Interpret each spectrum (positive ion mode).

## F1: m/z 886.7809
[261.222  0.7; 262.252  0.5; 263.237  0.5; 339.297  0.6; 537.480  0.7; 563.506  1.3 C36H67O4+; 573.488  1.7 C37H65O4+; 575.506  1.7 C37H67O4+; 585.492  0.5; 587.502  17.1 C38H67O4+; 589.518  25.3 C38H69O4+; 591.536  6.9 C38H71O4+; 599.502  13.1 C39H67O4+; 601.518  11.7 C39H69O4+; 603.534  2.3 C39H71O4+; 612.604  0.7; 613.524  2.5; 615.536  1.4 C40H71O4+; 627.526  1.1; 851.741  1.5; 868.850  3.1; 869.756  11.3 C56H101O6+ loss of NH3; 886.784  100.0 C56H104NO6+ (precursor)]
Call: [M+NH4]+ of TG 53:4, C56H100O6 (rule-based lipid annotation). Only the total of carbons and double bonds is known. Eluted at 619 s.

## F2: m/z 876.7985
[239.238  2.1; 247.243  1.5; 265.253  5.2 C18H33O+; 313.275  1.9; 339.290  2.4; 549.487  1.1; 575.502  24.3 C37H67O4+; 577.516  100.0; 579.531  15.6; 603.531  80.9; 605.546  7.5; 841.760  1.1; 859.773  9.1 C55H103O6+ loss of NH3; 873.998  2.2; 876.796  60.8 C55H106NO6+ (precursor)]
Call: triacylglycerol; TG 52:2; C55H102O6; [M+NH4]+. Eluted at 633 s.

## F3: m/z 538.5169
[88.116  3.7; 100.112  3.3; 250.245  6.2; 252.262  1.0; 252.274  3.4; 264.267  90.3; 282.281  13.9 C18H36NO+; 490.498  5.8 C33H64NO+ loss of CH4O2; 520.508  100.0 C34H66NO2+ loss of H2O; 520.552  3.0; 521.529  8.4; 538.519  40.8 C34H68NO3+ (precursor)]
Call: Cer 18:1;O2/16:0, C34H67NO3, [M+H]+; ceramide by its class-specific fragments. Eluted at 401 s.

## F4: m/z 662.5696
[71.085  1.3; 105.070  2.5; 119.088  1.2; 121.105  1.5; 145.102  1.3; 147.117  3.8; 149.101  1.6; 171.116  2.0; 175.146  1.1; 177.163  1.2; 203.179  11.0 C15H23+; 213.161  1.3; 245.220  1.2; 259.245  1.4; 267.267  1.8; 269.226  11.8 C20H29+; 287.236  13.2 C20H31O+; 341.304  100.0 C21H41O3+; 359.312  1.3; 361.271  20.8; 561.578  2.1; 627.541  25.4; 643.519  3.4; 645.545  42.9 C41H73O5+ loss of NH3; 645.582  1.1; 662.570  99.3 C41H76NO5+ (precursor)]
Call: Best ion formula, uncertain: C41H76NO5+. Eluted at 485 s.

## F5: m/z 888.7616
[261.220  1.6; 337.271  1.3; 571.468  11.9; 573.485  23.6; 575.500  13.4 C37H67O4+; 589.483  3.2; 590.484  1.8; 591.491  4.2; 593.514  1.0; 597.486  8.6; 599.501  23.1 C39H67O4+; 600.510  1.4; 601.513  6.6; 615.492  1.8; 632.494  1.0; 835.715  4.8 C55H95O5+ loss of 2 H2O + NH3; 853.726  100.0 C55H97O6+ loss of H2O + NH3; 871.737  10.5 C55H99O7+ loss of NH3; 888.761  64.3 C55H102NO7+ (precursor)]
Call: C55H102NO7+; most likely C55H98O7 as [M+NH4]+. No structure assigned. Class: Glycerolipids. Estimated probability 0.99. Eluted at 535 s.

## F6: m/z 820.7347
[521.456  31.7 C33H61O4+; 522.471  1.2; 523.467  22.2; 547.473  24.3 C35H63O4+; 549.486  22.4 C35H65O4+; 549.509  3.8; 575.475  2.6; 575.509  18.1; 577.518  6.6 C37H69O4+; 603.527  7.5; 603.552  1.3; 760.519  0.7; 820.738  100.0 C51H98NO6+ (precursor)]
Call: Ion formula C51H98NO6+; adduct and structure open. Class: Glycerolipids. Estimated probability 1.00. Eluted at 1075 s.

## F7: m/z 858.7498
[149.132  0.7; 261.218  1.1; 262.253  0.9 C18H32N+; 263.238  0.8 C18H31O+; 287.236  0.6; 313.272  0.8 C19H37O3+; 337.276  1.3 C21H37O3+; 339.286  1.3; 535.467  0.9; 537.485  8.2; 559.470  10.7 C36H63O4+; 561.486  17.5 C36H65O4+; 563.501  13.0 C36H67O4+; 571.473  1.7 C37H63O4+; 573.483  4.8; 575.504  2.8 C37H67O4+; 577.519  1.6 C37H69O4+; 585.483  7.7; 587.502  2.5 C38H67O4+; 589.519  1.1 C38H69O4+; 599.500  12.9; 601.513  16.4; 603.532  1.2 C39H71O4+; 613.511  1.0; 823.718  2.3 C54H95O5+ loss of H2O + NH3; 840.808  4.7; 841.721  9.3; 858.749  100.0 C54H100NO6+ (precursor)]
Call: Level 3: TG 51:4 | C54H96O6 | [M+NH4]+. Eluted at 606 s.

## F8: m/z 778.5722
[116.140  2.4; 184.079  0.8; 294.313  4.2; 361.261  1.4; 387.290  35.8 C25H39O3+; 392.288  10.5; 392.315  0.7; 466.331  1.6 C23H49NO6P+; 616.491  2.8; 637.538  5.7; 637.562  4.7; 718.495  12.0 C42H71O7P+•; 720.598  5.0; 735.558  5.1 C43H78NO6P+•; 743.586  11.2; 760.560  2.1 C45H79NO6P+ loss of H2O; 760.652  3.1; 778.572  100.0 C45H81NO7P+ (precursor)]
Call: Ion formula C45H81NO7P+; adduct and structure open. Class: Glycerophospholipids. Estimated probability 1.00. Eluted at 453 s.

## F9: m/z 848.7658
[239.231  0.9; 265.252  0.5; 547.468  3.3; 548.470  0.9; 549.485  34.9 C35H65O4+; 550.485  1.5 C34H64NO4+; 551.502  9.4 C35H67O4+; 573.681  0.7; 574.483  1.9; 575.505  33.2 C37H67O4+; 577.515  15.4; 602.519  1.1; 603.536  8.0 C39H71O4+; 831.735  3.2; 846.030  0.7; 848.767  100.0 C53H102NO6+ (precursor)]
Call: Level 3: TG 50:2 | C53H98O6 | [M+NH4]+. Eluted at 1087 s.

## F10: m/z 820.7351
[263.239  1.5 C18H31O+; 265.254  1.1; 339.291  0.9; 519.429  1.4; 521.457  28.6 C33H61O4+; 521.781  0.6; 523.471  21.9 C33H63O4+; 547.471  33.3 C35H63O4+; 549.487  16.1 C35H65O4+; 561.493  0.5; 574.520  0.5; 575.502  23.6 C37H67O4+; 577.523  6.6; 602.506  0.5; 603.532  8.9 C39H71O4+; 635.378  2.1; 803.713  5.0 C51H95O6+ loss of NH3; 820.738  100.0 C51H98NO6+ (precursor)]
Call: [M+NH4]+ of TG 48:2, C51H94O6 (rule-based lipid annotation). Sum composition; the individual chains are not resolved. Eluted at 687 s.

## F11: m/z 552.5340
[252.269  7.9 C17H34N+; 264.269  79.1 C18H34N+; 270.278  1.1; 282.280  7.9 C18H36NO+; 504.506  2.9; 516.512  9.3 C35H66NO+ loss of 2 H2O; 534.523  100.0 C35H68NO2+ loss of H2O; 552.536  23.4 C35H70NO3+ (precursor)]
Call: [M+H]+ of Cer 18:1;O2/17:0, C35H69NO3 (rule-based lipid annotation). Eluted at 416 s.

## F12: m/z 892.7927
[263.237  2.5 C18H31O+; 313.275  2.2; 339.289  3.2 C21H39O3+; 573.485  9.7; 575.502  93.0 C37H67O4+; 576.505  8.2; 577.517  91.9 C37H69O4+; 578.522  7.2; 579.525  7.2; 591.496  6.6 C37H67O5+; 592.500  14.6; 593.506  19.8; 594.515  4.1; 595.519  4.1; 601.518  100.0; 603.533  55.7; 604.536  3.6; 605.543  7.6; 617.512  4.2; 618.515  13.7; 619.521  25.4; 620.532  2.0; 621.536  2.7; 839.745  8.8 C55H99O5+ loss of 2 H2O + NH3; 857.757  95.5 C55H101O6+ loss of H2O + NH3; 874.779  2.0; 875.767  27.2; 892.789  98.0 C55H106NO7+ (precursor)]
Call: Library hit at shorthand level: TG 52:2;O | C55H102O7 | [M+NH4]+. Belongs to triacylglycerol. Eluted at 566 s.

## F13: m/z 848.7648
[239.238  0.6; 263.235  0.7; 265.251  0.6; 313.277  0.6; 547.467  1.8; 548.477  0.7; 549.485  47.1 C35H65O4+; 550.491  1.2; 551.501  14.5 C35H67O4+; 565.552  1.8; 566.557  3.0; 574.490  0.9; 575.501  55.0 C37H67O4+; 576.510  0.9; 577.516  22.3; 578.523  0.9; 591.568  1.5; 592.572  2.8; 602.524  0.6; 603.533  13.5 C39H71O4+; 605.552  0.6; 831.721  1.1; 831.747  1.4; 848.765  100.0 C53H102NO6+ (precursor)]
Call: [M+NH4]+ of TG 50:2, C53H98O6 (rule-based lipid annotation). Eluted at 669 s.

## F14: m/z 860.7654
[263.241  1.1; 561.484  15.9; 563.506  19.5 C36H67O4+; 573.478  1.8; 573.505  0.7; 575.503  8.6 C37H67O4+; 577.509  1.2; 587.496  6.8; 589.512  5.4; 601.516  14.4 C39H69O4+; 603.526  3.8 C38H69NO4+•; 737.445  0.6; 800.426  5.8; 800.455  2.9; 843.682  0.9; 843.742  1.6 C54H99O6+ loss of NH3; 860.767  100.0 C54H102NO6+ (precursor)]
Call: triacylglycerol; TG 51:3; C54H98O6; [M+NH4]+. Sum composition; the individual chains are not resolved. Eluted at 910 s.

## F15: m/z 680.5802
[95.089  0.6; 123.116  0.5; 239.235  1.2; 245.226  1.0; 263.235  2.5; 381.301  2.5 C23H41O4+; 382.103  0.6; 383.315  35.6 C23H43O4+; 407.316  46.9 C25H43O4+; 409.327  3.9; 435.346  1.7; 439.200  1.4; 439.372  0.8; 463.381  1.3; 465.395  1.0; 491.402  1.3; 493.425  2.3 C31H57O4+; 495.265  2.2; 519.441  1.0; 521.454  1.6; 547.472  0.7; 549.478  1.0; 551.324  2.1; 575.500  42.5; 607.386  3.3; 663.452  11.2; 663.558  1.1; 680.579  100.0 C41H78NO6+ (precursor)]
Call: Best ion formula, uncertain: C41H78NO6+. Eluted at 513 s.

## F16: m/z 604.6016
[88.115  1.8; 109.104  0.5; 205.106  0.9; 227.130  1.0; 236.200  0.7; 247.239  1.0; 264.270  19.8 C18H34N+; 266.287  2.5; 282.281  4.7; 340.359  8.3 C22H46NO+; 413.263  1.3; 569.323  1.1; 586.595  29.5 C40H76NO+ loss of H2O; 587.587  2.9; 604.602  100.0 C40H78NO2+ (precursor)]
Call: [M+H-H2O]+ of Cer 18:1;O2/22:0, C40H79NO3 (rule-based lipid annotation). Eluted at 495 s.

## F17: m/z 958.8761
[263.235  1.1; 265.253  0.6; 339.291  0.5; 397.368  0.8; 573.486  5.5 C37H65O4+; 575.499  0.8; 601.516  35.5 C39H69O4+; 603.530  3.4; 629.544  3.1; 631.563  3.0 C41H75O4+; 633.577  1.4; 635.596  1.5; 657.577  2.8; 659.594  39.8 C43H79O4+; 661.610  37.4 C43H81O4+; 663.626  3.1 C43H83O4+; 685.610  3.5 C45H81O4+; 687.626  3.9 C45H83O4+; 923.838  1.1; 941.851  7.4 C61H113O6+ loss of NH3; 958.875  100.0 C61H116NO6+ (precursor)]
Call: Lipid: TG 58:3 (C61H112O6, [M+NH4]+). Eluted at 667 s.

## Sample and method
Species: Homo sapiens
This injection: material: subcutaneous adipose tissue; method: QTOF positive mode; treatment: one hour after acute exercise
Project: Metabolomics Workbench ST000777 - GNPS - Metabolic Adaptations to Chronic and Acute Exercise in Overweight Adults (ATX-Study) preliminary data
Tags: Metabolomics Workbench, ST000777, MS analysis
Accession: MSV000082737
